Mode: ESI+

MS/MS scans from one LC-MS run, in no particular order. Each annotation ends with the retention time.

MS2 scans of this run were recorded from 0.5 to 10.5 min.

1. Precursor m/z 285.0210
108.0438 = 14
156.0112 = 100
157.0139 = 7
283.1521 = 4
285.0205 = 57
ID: [M+H]+ of C10H9ClN4O2S: Sulfachloropyridazine, Nc1ccc(S(=O)(=O)Nc2ccc(Cl)nn2)cc1. Class: Benzene and substituted derivatives. Observed at 2.5 min.
Annotated peaks: 108.0438 C6H6NO+; 156.0112 C6H6NO2S+; 285.0205 C10H10ClN4O2S+ (precursor)
Possible structures for C10H9ClN4O2S [M+H]+ (probability): Sulfachloropyridazine, Nc1ccc(S(=O)(=O)Nc2ccc(Cl)nn2)cc1, p=91%; Sulfaclozine, Nc1ccc(S(=O)(=O)Nc2cncc(Cl)n2)cc1, p=4%; something else, p=5%

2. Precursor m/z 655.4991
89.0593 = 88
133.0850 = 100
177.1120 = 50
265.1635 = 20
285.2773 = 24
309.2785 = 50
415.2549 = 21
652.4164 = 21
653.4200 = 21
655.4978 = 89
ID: Ion C34H71O11+, likely [M+H]+ of C34H70O11; structure open. Observed at 7.0 min.
Annotated peaks: 89.0593 C4H9O2+; 177.1120 C8H17O4+; 265.1635 C12H25O6+; 285.2773 C18H37O2+; 309.2785 C20H37O2+; 415.2549 C18H39O10+; 655.4978 C34H71O11+ (precursor)
Possible structures for C34H70O11 [M+H]+ (probability): CCCCCCCCCCCCCCOCCOCCOCCOCCOCCOCCOCCOCCOCCOCCO, p=47%; something else, p=53%

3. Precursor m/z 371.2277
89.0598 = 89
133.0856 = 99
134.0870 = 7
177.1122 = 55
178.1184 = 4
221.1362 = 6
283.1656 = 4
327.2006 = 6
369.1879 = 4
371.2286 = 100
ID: Ion formula C16H35O9+; adduct and structure open. Observed at 2.2 min.
Annotated peaks: 89.0598 C4H9O2+; 177.1122 C8H17O4+; 327.2006 C14H31O8+; 371.2286 C16H35O9+ (precursor)

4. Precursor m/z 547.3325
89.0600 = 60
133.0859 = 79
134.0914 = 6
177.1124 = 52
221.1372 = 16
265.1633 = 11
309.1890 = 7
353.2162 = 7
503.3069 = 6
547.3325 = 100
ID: Ion formula C24H51O13+; adduct and structure open. Observed at 2.7 min.
Annotated peaks: 89.0600 C4H9O2+; 177.1124 C8H17O4+; 221.1372 C10H21O5+; 265.1633 C12H25O6+; 309.1890 C14H29O7+; 353.2162 C16H33O8+; 503.3069 C22H47O12+; 547.3325 C24H51O13+ (precursor)

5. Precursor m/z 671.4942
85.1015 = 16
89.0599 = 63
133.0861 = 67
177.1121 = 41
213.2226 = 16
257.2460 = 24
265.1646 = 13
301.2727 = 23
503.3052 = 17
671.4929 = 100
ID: Ion C34H71O12+, likely [M+H]+ of C34H70O12; structure open. Observed at 6.4 min.
Annotated peaks: 85.1015 C6H13+; 89.0599 C4H9O2+; 177.1121 C8H17O4+; 257.2460 C16H33O2+; 265.1646 C12H25O6+; 301.2727 C18H37O3+; 503.3052 C22H47O12+; 671.4929 C34H71O12+ (precursor)
Possible structures for C34H70O12 [M+H]+ (probability): CCCCCCCCCCCCOCCOCCOCCOCCOCCOCCOCCOCCOCCOCCOCCO, p=45%; something else, p=55%

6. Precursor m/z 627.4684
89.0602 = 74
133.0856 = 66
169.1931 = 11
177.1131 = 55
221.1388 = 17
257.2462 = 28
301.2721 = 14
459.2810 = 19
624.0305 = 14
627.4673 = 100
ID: Ion C32H67O11+, likely [M+H]+ of C32H66O11; structure open. Observed at 6.4 min.
Annotated peaks: 89.0602 C4H9O2+; 221.1388 C10H21O5+; 257.2462 C16H33O2+; 301.2721 C18H37O3+; 459.2810 C20H43O11+; 627.4673 C32H67O11+ (precursor)
Possible structures for C32H66O11 [M+H]+ (probability): CCCCCCCCCCCCOCCOCCOCCOCCOCCOCCOCCOCCOCCOCCO, p=46%; something else, p=54%

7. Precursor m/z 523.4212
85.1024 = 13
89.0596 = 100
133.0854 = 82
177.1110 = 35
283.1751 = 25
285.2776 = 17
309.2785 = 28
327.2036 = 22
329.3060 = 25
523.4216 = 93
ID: Ion C28H59O8+, likely [M+H]+ of C28H58O8; structure open. Class: Organooxygen compounds. Observed at 7.1 min.
Annotated peaks: 283.1751 C12H27O7+; 285.2776 C18H37O2+; 523.4216 C28H59O8+ (precursor)
Possible structures for C28H58O8 [M+H]+ (probability): CCCCCCCCCCCCCCOCCOCCOCCOCCOCCOCCOCCO, p=45%; something else, p=55%

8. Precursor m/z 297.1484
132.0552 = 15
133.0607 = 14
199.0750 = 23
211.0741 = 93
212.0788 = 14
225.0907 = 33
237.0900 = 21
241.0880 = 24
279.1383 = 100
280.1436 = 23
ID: Ion C19H21O3+, likely [M+H]+ of C19H20O3; structure open. Observed at 2.6 min.
Annotated peaks: 199.0750 C13H11O2+; 211.0741 C14H11O2+; 225.0907 C15H13O2+; 237.0900 C16H13O2+; 279.1383 C19H19O2+
Possible structures for C19H20O3 [M+H]+ (probability): Acerogenin L, O=C1CCCCc2ccc(cc2)Oc2cc(ccc2O)CC1, p=11%; Oc1ccc2cc1Oc1ccc(cc1)CCC(O)CCC=C2 (in silico), p=5%; something else, p=84%

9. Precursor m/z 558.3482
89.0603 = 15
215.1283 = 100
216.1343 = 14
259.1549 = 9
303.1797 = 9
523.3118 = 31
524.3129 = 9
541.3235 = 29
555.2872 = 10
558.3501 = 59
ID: Ion C25H52NO12+, likely [M+NH4]+ of C25H48O12; structure open. Observed at 3.7 min.
Annotated peaks: 89.0603 C4H9O2+; 215.1283 C11H19O4+; 303.1797 C15H27O6+; 523.3118 C25H47O11+; 558.3501 C25H52NO12+ (precursor)
Possible structures for C25H48O12 [M+NH4]+ (probability): O=C(O)CCCCCCCC(=O)OCCOCCOCCOCCOCCOCCOCCOCCO (in silico), p=15%; O=C(CCCCCCCC(=O)OCCOCCOCCOCCO)OCCOCCOCCOCCO (in silico), p=6%; something else, p=79%

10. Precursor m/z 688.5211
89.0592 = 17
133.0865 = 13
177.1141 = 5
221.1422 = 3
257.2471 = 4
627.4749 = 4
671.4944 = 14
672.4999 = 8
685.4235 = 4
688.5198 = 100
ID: Ion formula C34H74NO12+; adduct and structure open. Class: Organooxygen compounds. Observed at 6.4 min.
Annotated peaks: 89.0592 C4H9O2+; 177.1141 C11H15NO+•; 257.2471 C16H33O2+; 671.4944 C34H71O12+; 688.5198 C34H74NO12+ (precursor)

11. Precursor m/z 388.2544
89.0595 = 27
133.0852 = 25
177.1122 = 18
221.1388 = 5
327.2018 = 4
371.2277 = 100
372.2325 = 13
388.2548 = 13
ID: [M+NH4]+ of C16H34O9: Octaethylene glycol, OCCOCCOCCOCCOCCOCCOCCOCCO. Observed at 2.2 min.
Annotated peaks: 89.0595 C4H9O2+; 177.1122 C8H17O4+; 327.2018 C14H31O8+; 371.2277 C16H35O9+; 388.2548 C16H38NO9+ (precursor)
Possible structures for C16H34O9 [M+NH4]+ (probability): Octaethylene glycol, OCCOCCOCCOCCOCCOCCOCCOCCO, p=91%; something else, p=9%

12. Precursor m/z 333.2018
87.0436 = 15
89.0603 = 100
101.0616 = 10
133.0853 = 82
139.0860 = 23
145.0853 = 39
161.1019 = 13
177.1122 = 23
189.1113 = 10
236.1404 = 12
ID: Level 4: C15H28N2O6 | [M+H]+. Observed at 2.7 min.
Annotated peaks: 87.0436 C4H7O2+; 89.0603 C4H9O2+; 139.0860 C7H11N2O+; 145.0853 C7H13O3+; 177.1122 C8H17O4+; 189.1113 C9H17O4+; 236.1404 C14H20O3+•

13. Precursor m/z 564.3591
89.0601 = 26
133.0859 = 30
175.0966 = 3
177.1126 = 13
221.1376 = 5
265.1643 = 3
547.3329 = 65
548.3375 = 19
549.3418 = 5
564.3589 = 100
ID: Formula C24H50O13, ion [M+NH4]+. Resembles dodecaethylene glycol (OCCOCCOCCOCCOCCOCCOCCOCCOCCOCCOCCOCCO) but not peak for peak; possibly an isomer. Observed at 2.7 min.
Annotated peaks: 89.0601 C4H9O2+; 175.0966 C8H15O4+; 177.1126 C8H17O4+; 221.1376 C10H21O5+; 265.1643 C12H25O6+; 547.3329 C24H51O13+; 564.3589 C24H54NO13+ (precursor)
